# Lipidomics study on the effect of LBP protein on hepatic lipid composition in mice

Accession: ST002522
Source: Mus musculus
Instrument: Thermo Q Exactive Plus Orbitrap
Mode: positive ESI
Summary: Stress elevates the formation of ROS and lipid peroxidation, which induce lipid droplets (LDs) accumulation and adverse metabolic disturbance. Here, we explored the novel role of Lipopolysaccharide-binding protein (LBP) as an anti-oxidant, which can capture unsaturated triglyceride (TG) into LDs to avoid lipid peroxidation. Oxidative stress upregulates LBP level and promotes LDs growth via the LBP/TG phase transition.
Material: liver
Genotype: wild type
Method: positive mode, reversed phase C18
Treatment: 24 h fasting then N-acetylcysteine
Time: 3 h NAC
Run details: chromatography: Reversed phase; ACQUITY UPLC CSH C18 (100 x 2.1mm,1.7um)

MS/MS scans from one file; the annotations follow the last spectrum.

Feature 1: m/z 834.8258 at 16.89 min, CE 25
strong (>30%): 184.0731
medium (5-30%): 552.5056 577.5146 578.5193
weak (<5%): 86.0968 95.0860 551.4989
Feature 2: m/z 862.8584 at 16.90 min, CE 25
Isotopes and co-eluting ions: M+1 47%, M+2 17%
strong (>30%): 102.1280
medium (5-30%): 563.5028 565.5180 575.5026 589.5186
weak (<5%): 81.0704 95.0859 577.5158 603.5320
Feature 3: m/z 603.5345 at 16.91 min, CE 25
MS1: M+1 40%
strong (>30%): 603.5334 [precursor]
medium (5-30%): 81.0703 [C6H9+] 83.0860 [C6H11+] 85.1015 [C6H13+] 95.0858 [C7H11+] 97.1014 [C7H13+] 109.1013 [C8H13+] 121.1011 [C9H13+] 123.1168 [C9H15+] 135.1166 [C10H15+] 263.2362 [C18H31O+]
weak (<5%): 79.0546 [C6H7+] 93.0703 [C7H9+] 107.0857 [C8H11+] 111.1168 [C8H15+] 133.1012 [C10H13+] 137.1324 [C10H17+] 147.1168 [C11H15+] 149.1324 [C11H17+] 151.1475 [C11H19+] 161.1320 [C12H17+] 163.1480 [C12H19+] 175.1479 [C13H19+] 245.2256 247.2414 [C18H31+] 265.2517 267.2676 [C18H35O+] 341.3019

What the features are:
1 (834.8258): Unknown.
2 (862.8584): Not annotated.
3 (603.5345): Ion formula C39H71O4+; adduct and structure open. Likely class: Glycerolipids.
